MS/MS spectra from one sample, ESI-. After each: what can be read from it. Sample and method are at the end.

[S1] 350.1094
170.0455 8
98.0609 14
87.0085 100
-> Peaks explained: 170.0455 C7H8NO4-, 98.0609 C5H8NO-, 87.0085 C3H3O3-. C13H20NO10-; most likely C13H21NO10 as [M-H]-. No structure assigned. Class: Organooxygen compounds. Estimated probability 0.97. Eluted at 199 s. Collision energy 35.
Chance of each structure for C13H21NO10 [M-H]-: N-Acetyl-9-O-acetylneuraminic acid, CC(=O)NC1C(O)CC(O)(C(=O)O)OC1C(O)C(O)COC(C)=O 47%; 7-O-Acetyl-N-acetylneuraminic acid, CC(=O)NC1C(O)CC(O)(C(=O)O)OC1C(OC(C)=O)C(O)CO 10%; CC(=O)NC(C(O)CC(=O)C(=O)O)C(O)C(O)C(O)COC(C)=O 5%; CC(=O)NC1C(O)CC(O)(C(=O)O)OC1C(O)C(CO)OC(C)=O 4%; CC(=O)NC1C(OC(C)=O)CC(O)(C(=O)O)OC1C(O)C(O)CO 3%; something else 31%

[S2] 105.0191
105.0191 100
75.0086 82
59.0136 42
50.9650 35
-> Fragments: 75.0086 C2H3O3-, 59.0136 C2H3O2-. Composition C3H5O4-; not identified further. Estimated probability 0.92. Eluted at 206 s. Collision energy 35.

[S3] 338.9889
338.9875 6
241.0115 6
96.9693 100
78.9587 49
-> Peaks explained: 241.0115 C6H10O8P-, 96.9693 H2O4P-, 78.9587 O3P-. C6H13O12P2-; most likely C6H14O12P2 as [M-H]-. No structure assigned. Class: Organooxygen compounds. Estimated probability 0.99. Eluted at 215 s. Collision energy 35.
Chance of each structure for C6H14O12P2 [M-H]-: Fosfructose, O=P(O)(O)OCC1OC(O)(COP(=O)(O)O)C(O)C1O 30%; 1,6-di-O-phosphono-fructose, O=C(COP(=O)(O)O)C(O)C(O)C(O)COP(=O)(O)O 14%; Fructose 2,6-bisphosphate, O=P(O)(O)OCC1OC(CO)(OP(=O)(O)O)C(O)C1O 13%; something else 43%

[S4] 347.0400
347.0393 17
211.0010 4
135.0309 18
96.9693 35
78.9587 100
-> Peaks explained: 211.0010 C5H8O7P-, 135.0309 C5H3N4O-, 96.9693 H2O4P-, 78.9587 O3P-. [M-H]- of Inosine-5'-monophosphate (C10H13N4O8P); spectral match. O=c1[nH]cnc2c1ncn2C1OC(COP(=O)(O)O)C(O)C1O. Eluted at 209 s. Collision energy 35.

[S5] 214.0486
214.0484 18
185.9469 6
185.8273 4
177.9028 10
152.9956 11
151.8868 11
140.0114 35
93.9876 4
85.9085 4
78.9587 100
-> Assigned ions: 152.9956 C3H6O5P-, 140.0114 C2H7NO4P-, 78.9587 O3P-. Composition C5H13NO6P-; not identified further. Class: Glycerophospholipids. Estimated probability 1.00. Eluted at 208 s. Collision energy 35.

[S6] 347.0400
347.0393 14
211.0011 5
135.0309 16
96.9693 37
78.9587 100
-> Marker ions: 96.9693 dihydrogen phosphate, 78.9587 metaphosphate. C10H13N4O8P, seen as [M-H]-. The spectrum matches Inosine-5'-monophosphate, O=c1[nH]cnc2c1ncn2C1OC(COP(=O)(O)O)C(O)C1O (MSI level 2). Compound class: Nucleosides, nucleotides, and analogues / Purine nucleotides. Eluted at 214 s. Collision energy 35.

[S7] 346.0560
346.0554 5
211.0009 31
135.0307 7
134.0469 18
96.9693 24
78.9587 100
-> Assigned ions: 211.0009 C5H8O7P-, 135.0307 C5H3N4O-, 134.0469 C5H4N5-, 96.9693 H2O4P-, 78.9587 O3P-. 3'-AMP, Nc1ncnc2c1ncn2C1OC(CO)C(OP(=O)(O)O)C1O or a close isomer (C10H14N5O7P, [M-H]-). Class: Purine nucleotides. Estimated probability 0.95. Eluted at 199 s. Collision energy 35.
Chance of each structure for C10H14N5O7P [M-H]-: 2'-Adenylic acid, Nc1ncnc2c1ncn2C1OC(CO)C(O)C1OP(=O)(O)O 30%; 3'-AMP, Nc1ncnc2c1ncn2C1OC(CO)C(OP(=O)(O)O)C1O 30%; adenosine 5'-monophosphate, Nc1ncnc2c1ncn2C1OC(COP(=O)(O)O)C(O)C1O 5%; Nc1ncnc2c1ncn2C1OC(CO)C2OP(O)(O)(O)OC21 4%; something else 31%

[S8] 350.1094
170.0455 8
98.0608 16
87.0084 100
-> Assigned ions: 98.0608 C5H8NO-, 87.0084 C3H3O3-. C13H20NO10-; most likely C13H21NO10 as [M-H]-. No structure assigned. Class: Organooxygen compounds. Estimated probability 0.97. Eluted at 209 s. Collision energy 35.
Chance of each structure for C13H21NO10 [M-H]-: N-Acetyl-9-O-acetylneuraminic acid, CC(=O)NC1C(O)CC(O)(C(=O)O)OC1C(O)C(O)COC(C)=O 47%; 7-O-Acetyl-N-acetylneuraminic acid, CC(=O)NC1C(O)CC(O)(C(=O)O)OC1C(OC(C)=O)C(O)CO 10%; CC(=O)NC(C(O)CC(=O)C(=O)O)C(O)C(O)C(O)COC(C)=O 5%; CC(=O)NC1C(O)CC(O)(C(=O)O)OC1C(O)C(CO)OC(C)=O 4%; CC(=O)NC1C(OC(C)=O)CC(O)(C(=O)O)OC1C(O)C(O)CO 3%; something else 31%

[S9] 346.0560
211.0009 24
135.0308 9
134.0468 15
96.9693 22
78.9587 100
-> Fragment formulas: 211.0009 C5H8O7P-, 78.9587 O3P-. 3'-AMP, Nc1ncnc2c1ncn2C1OC(CO)C(OP(=O)(O)O)C1O or a close isomer (C10H14N5O7P, [M-H]-). Class: Purine nucleotides. Estimated probability 0.94. Eluted at 216 s. Collision energy 35.
Chance of each structure for C10H14N5O7P [M-H]-: 2'-Adenylic acid, Nc1ncnc2c1ncn2C1OC(CO)C(O)C1OP(=O)(O)O 30%; 3'-AMP, Nc1ncnc2c1ncn2C1OC(CO)C(OP(=O)(O)O)C1O 30%; adenosine 5'-monophosphate, Nc1ncnc2c1ncn2C1OC(COP(=O)(O)O)C(O)C1O 5%; Nc1ncnc2c1ncn2C1OC(CO)C2OP(O)(O)(O)OC21 4%; something else 31%

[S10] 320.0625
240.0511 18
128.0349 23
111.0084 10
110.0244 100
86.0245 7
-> Fragment formulas: 128.0349 C5H6NO3-, 110.0244 C5H4NO2-. C11H14NO10-; most likely C11H15NO10 as [M-H]-. No structure assigned. Estimated probability 1.00. Eluted at 213 s. Collision energy 35.
Chance of each structure for C11H15NO10 [M-H]-: O=C(O)CCC(NC(=O)CC(O)(CC(=O)O)C(=O)O)C(=O)O 47%; O=C(O)CCC(NC(=O)C(O)(CC(=O)O)CC(=O)O)C(=O)O 30%; something else 23%

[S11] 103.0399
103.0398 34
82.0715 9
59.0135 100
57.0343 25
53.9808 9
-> Main product ions: 59.0135 C2H3O2-, 57.0343 C3H5O-. Composition C4H7O3-; not identified further. Class: Hydroxy acids and derivatives. Estimated probability 0.96. Eluted at 206 s. Collision energy 35.

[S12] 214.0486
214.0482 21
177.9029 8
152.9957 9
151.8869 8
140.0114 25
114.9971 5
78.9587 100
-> Assigned ions: 152.9957 C3H6O5P-, 140.0114 C2H7NO4P-, 78.9587 O3P-. Composition C5H13NO6P-; not identified further. Class: Glycerophospholipids. Estimated probability 1.00. Eluted at 203 s. Collision energy 35.

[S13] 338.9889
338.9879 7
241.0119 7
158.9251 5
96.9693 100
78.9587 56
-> Assigned ions: 241.0119 C6H10O8P-, 96.9693 H2O4P-, 78.9587 O3P-. C6H13O12P2-; most likely C6H14O12P2 as [M-H]-. No structure assigned. Class: Organooxygen compounds. Estimated probability 0.99. Eluted at 204 s. Collision energy 35.
Chance of each structure for C6H14O12P2 [M-H]-: Fosfructose, O=P(O)(O)OCC1OC(O)(COP(=O)(O)O)C(O)C1O 30%; 1,6-di-O-phosphono-fructose, O=C(COP(=O)(O)O)C(O)C(O)C(O)COP(=O)(O)O 14%; Fructose 2,6-bisphosphate, O=P(O)(O)OCC1OC(CO)(OP(=O)(O)O)C(O)C1O 13%; something else 43%

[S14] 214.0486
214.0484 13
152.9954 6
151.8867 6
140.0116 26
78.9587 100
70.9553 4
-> Peaks explained: 140.0116 C2H7NO4P-, 78.9587 O3P-. Composition C5H13NO6P-; not identified further. Class: Glycerophospholipids. Estimated probability 1.00. Eluted at 197 s. Collision energy 35.

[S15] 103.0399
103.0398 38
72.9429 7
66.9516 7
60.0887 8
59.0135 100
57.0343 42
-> Main product ions: 59.0135 C2H3O2-, 57.0343 C3H5O-. Composition C4H7O3-; not identified further. Estimated probability 0.97. Eluted at 200 s. Collision energy 35.

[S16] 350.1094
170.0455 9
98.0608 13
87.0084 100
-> Main product ions: 98.0608 C5H8NO-, 87.0084 C3H3O3-. C13H20NO10-; most likely C13H21NO10 as [M-H]-. No structure assigned. Estimated probability 0.96. Eluted at 194 s. Collision energy 35.
Chance of each structure for C13H21NO10 [M-H]-: N-Acetyl-9-O-acetylneuraminic acid, CC(=O)NC1C(O)CC(O)(C(=O)O)OC1C(O)C(O)COC(C)=O 47%; 7-O-Acetyl-N-acetylneuraminic acid, CC(=O)NC1C(O)CC(O)(C(=O)O)OC1C(OC(C)=O)C(O)CO 10%; CC(=O)NC(C(O)CC(=O)C(=O)O)C(O)C(O)C(O)COC(C)=O 5%; CC(=O)NC1C(O)CC(O)(C(=O)O)OC1C(O)C(CO)OC(C)=O 4%; CC(=O)NC1C(OC(C)=O)CC(O)(C(=O)O)OC1C(O)C(O)CO 3%; something else 31%

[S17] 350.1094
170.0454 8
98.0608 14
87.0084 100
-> Fragment formulas: 170.0454 C7H8NO4-, 98.0608 C5H8NO-, 87.0084 C3H3O3-. C13H20NO10-; most likely C13H21NO10 as [M-H]-. No structure assigned. Estimated probability 0.97. Eluted at 204 s. Collision energy 35.
Chance of each structure for C13H21NO10 [M-H]-: N-Acetyl-9-O-acetylneuraminic acid, CC(=O)NC1C(O)CC(O)(C(=O)O)OC1C(O)C(O)COC(C)=O 47%; 7-O-Acetyl-N-acetylneuraminic acid, CC(=O)NC1C(O)CC(O)(C(=O)O)OC1C(OC(C)=O)C(O)CO 10%; CC(=O)NC(C(O)CC(=O)C(=O)O)C(O)C(O)C(O)COC(C)=O 5%; CC(=O)NC1C(O)CC(O)(C(=O)O)OC1C(O)C(CO)OC(C)=O 4%; CC(=O)NC1C(OC(C)=O)CC(O)(C(=O)O)OC1C(O)C(O)CO 3%; something else 31%

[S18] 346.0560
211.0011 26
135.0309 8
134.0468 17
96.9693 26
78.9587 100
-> Main product ions: 211.0011 C5H8O7P-, 135.0309 C5H3N4O-, 134.0468 C5H4N5-, 96.9693 H2O4P-, 78.9587 O3P-. 3'-AMP, Nc1ncnc2c1ncn2C1OC(CO)C(OP(=O)(O)O)C1O or a close isomer (C10H14N5O7P, [M-H]-). Class: Purine nucleotides. Estimated probability 0.95. Eluted at 205 s. Collision energy 35.
Chance of each structure for C10H14N5O7P [M-H]-: 2'-Adenylic acid, Nc1ncnc2c1ncn2C1OC(CO)C(O)C1OP(=O)(O)O 30%; 3'-AMP, Nc1ncnc2c1ncn2C1OC(CO)C(OP(=O)(O)O)C1O 30%; adenosine 5'-monophosphate, Nc1ncnc2c1ncn2C1OC(COP(=O)(O)O)C(O)C1O 5%; Nc1ncnc2c1ncn2C1OC(CO)C2OP(O)(O)(O)OC21 4%; something else 31%

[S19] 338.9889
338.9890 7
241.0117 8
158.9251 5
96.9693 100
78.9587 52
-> Assigned ions: 241.0117 C6H10O8P-, 96.9693 H2O4P-, 78.9587 O3P-. C6H13O12P2-; most likely C6H14O12P2 as [M-H]-. No structure assigned. Class: Organooxygen compounds. Estimated probability 0.99. Eluted at 209 s. Collision energy 35.
Chance of each structure for C6H14O12P2 [M-H]-: Fosfructose, O=P(O)(O)OCC1OC(O)(COP(=O)(O)O)C(O)C1O 30%; 1,6-di-O-phosphono-fructose, O=C(COP(=O)(O)O)C(O)C(O)C(O)COP(=O)(O)O 14%; Fructose 2,6-bisphosphate, O=P(O)(O)OCC1OC(CO)(OP(=O)(O)O)C(O)C1O 13%; something else 43%

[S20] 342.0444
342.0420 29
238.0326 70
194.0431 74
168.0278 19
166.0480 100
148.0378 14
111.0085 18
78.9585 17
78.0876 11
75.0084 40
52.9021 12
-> C11H13NNaO10-; most likely C11H15NO10 as [M+Na-2H]-. No structure assigned. This ion alone may not settle the call. Estimated probability 0.93. Eluted at 208 s. Collision energy 35.

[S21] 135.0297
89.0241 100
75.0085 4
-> Peaks explained: 89.0241 C3H5O3-, 75.0085 C2H3O3-. Composition C4H7O5-; not identified further. Estimated probability 1.00. Eluted at 217 s. Collision energy 35.

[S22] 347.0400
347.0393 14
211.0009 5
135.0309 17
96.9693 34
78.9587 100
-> Peaks explained: 96.9693 H2O4P-, 78.9587 O3P-. Inosine-5'-monophosphate, C10H13N4O8P, [M-H]-, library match (level 2). SMILES c12ncn(C3OC(COP(=O)(O)O)C(O)C3O)c1nc[nH]c2=O No standard was run, so an isomer is possible. Eluted at 204 s. Collision energy 35.

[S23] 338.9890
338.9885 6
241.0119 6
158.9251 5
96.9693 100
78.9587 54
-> C6H13O12P2-; most likely C6H14O12P2 as [M-H]-. No structure assigned. Class: Organooxygen compounds. Estimated probability 0.99. Eluted at 199 s. Collision energy 35.
Chance of each structure for C6H14O12P2 [M-H]-: Fosfructose, O=P(O)(O)OCC1OC(O)(COP(=O)(O)O)C(O)C1O 30%; 1,6-di-O-phosphono-fructose, O=C(COP(=O)(O)O)C(O)C(O)C(O)COP(=O)(O)O 14%; Fructose 2,6-bisphosphate, O=P(O)(O)OCC1OC(CO)(OP(=O)(O)O)C(O)C1O 13%; something else 43%

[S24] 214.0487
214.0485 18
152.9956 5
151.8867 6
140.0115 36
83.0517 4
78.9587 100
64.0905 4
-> Assigned ions: 152.9956 C3H6O5P-, 140.0115 C2H7NO4P-, 78.9587 O3P-. Composition C5H13NO6P-; not identified further. Class: Glycerophospholipids. Estimated probability 1.00. Eluted at 214 s. Collision energy 35.

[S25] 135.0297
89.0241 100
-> Composition C4H7O5-; not identified further. Estimated probability 1.00. Eluted at 203 s. Collision energy 35.

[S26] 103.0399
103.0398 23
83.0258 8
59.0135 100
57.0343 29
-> Main product ions: 59.0135 C2H3O2-, 57.0343 C3H5O-. Composition C4H7O3-; not identified further. Estimated probability 0.92. Eluted at 212 s. Collision energy 35.

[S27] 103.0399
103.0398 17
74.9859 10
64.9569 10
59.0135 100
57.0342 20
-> Fragment formulas: 59.0135 C2H3O2-, 57.0342 C3H5O-. Composition C4H7O3-; not identified further. Estimated probability 0.97. Eluted at 217 s. Collision energy 35.

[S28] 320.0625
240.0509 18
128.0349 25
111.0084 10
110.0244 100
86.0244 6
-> Main product ions: 128.0349 C5H6NO3-, 110.0244 C5H4NO2-. C11H14NO10-; most likely C11H15NO10 as [M-H]-. No structure assigned. Class: Carboxylic acids and derivatives. Estimated probability 1.00. Eluted at 218 s. Collision energy 35.
Chance of each structure for C11H15NO10 [M-H]-: O=C(O)CCC(NC(=O)CC(O)(CC(=O)O)C(=O)O)C(=O)O 47%; O=C(O)CCC(NC(=O)C(O)(CC(=O)O)CC(=O)O)C(=O)O 30%; something else 23%

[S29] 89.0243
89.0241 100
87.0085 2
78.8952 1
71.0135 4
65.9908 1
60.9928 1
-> Main product ions: 71.0135 C3H3O2-, 60.9928 CHO3-. Composition C3H5O3-; not identified further. Estimated probability 0.97. Eluted at 195 s. Collision energy 35.

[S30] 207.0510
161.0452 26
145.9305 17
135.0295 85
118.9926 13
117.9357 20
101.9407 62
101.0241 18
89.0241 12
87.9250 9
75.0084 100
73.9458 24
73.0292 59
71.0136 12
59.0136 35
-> Main product ions: 135.0295 C4H7O5-, 75.0084 C2H3O3-, 73.0292 C3H5O2-. Composition C7H11O7-; not identified further. Estimated probability 0.99. Eluted at 201 s. Collision energy 35.

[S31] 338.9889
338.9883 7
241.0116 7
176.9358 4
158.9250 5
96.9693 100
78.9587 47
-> Peaks explained: 241.0116 C6H10O8P-, 96.9693 H2O4P-, 78.9587 O3P-. C6H13O12P2-; most likely C6H14O12P2 as [M-H]-. No structure assigned. Estimated probability 0.99. Eluted at 193 s. Collision energy 35.
Chance of each structure for C6H14O12P2 [M-H]-: Fosfructose, O=P(O)(O)OCC1OC(O)(COP(=O)(O)O)C(O)C1O 30%; 1,6-di-O-phosphono-fructose, O=C(COP(=O)(O)O)C(O)C(O)C(O)COP(=O)(O)O 14%; Fructose 2,6-bisphosphate, O=P(O)(O)OCC1OC(CO)(OP(=O)(O)O)C(O)C1O 13%; something else 43%

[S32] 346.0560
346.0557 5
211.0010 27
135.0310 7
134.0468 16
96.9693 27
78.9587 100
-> Peaks explained: 211.0010 C5H8O7P-, 134.0468 C5H4N5-, 96.9693 H2O4P-, 78.9587 O3P-. 3'-AMP, Nc1ncnc2c1ncn2C1OC(CO)C(OP(=O)(O)O)C1O or a close isomer (C10H14N5O7P, [M-H]-). Class: Purine nucleotides. Estimated probability 0.95. Eluted at 210 s. Collision energy 35.
Chance of each structure for C10H14N5O7P [M-H]-: 2'-Adenylic acid, Nc1ncnc2c1ncn2C1OC(CO)C(O)C1OP(=O)(O)O 30%; 3'-AMP, Nc1ncnc2c1ncn2C1OC(CO)C(OP(=O)(O)O)C1O 30%; adenosine 5'-monophosphate, Nc1ncnc2c1ncn2C1OC(COP(=O)(O)O)C(O)C1O 5%; Nc1ncnc2c1ncn2C1OC(CO)C2OP(O)(O)(O)OC21 4%; something else 31%

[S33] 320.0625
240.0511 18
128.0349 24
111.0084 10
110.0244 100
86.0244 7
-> Fragments: 128.0349 C5H6NO3-, 110.0244 C5H4NO2-. C11H14NO10-; most likely C11H15NO10 as [M-H]-. No structure assigned. Class: Carboxylic acids and derivatives. Estimated probability 1.00. Eluted at 204 s. Collision energy 35.
Chance of each structure for C11H15NO10 [M-H]-: O=C(O)CCC(NC(=O)CC(O)(CC(=O)O)C(=O)O)C(=O)O 47%; O=C(O)CCC(NC(=O)C(O)(CC(=O)O)CC(=O)O)C(=O)O 30%; something else 23%

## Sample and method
Source: Homo sapiens
MS platform: Thermo Fusion Tribrid Orbitrap
Material: colon biopsy
Clinical group: non-IBD control
Treatment: none (non-IBD control)
Run details: chromatography: Reversed phase; ACQUITY UPLC CSH C18 (100 x 1 mm, 1.7 um); factor: Control; sample source: Biopsy
Title: Assessment of the effects of Faecal microbiota transplantation with anti-inflammatory diet (FMT-AID) on mucosal metabolome in patients with ulcerative colitis.
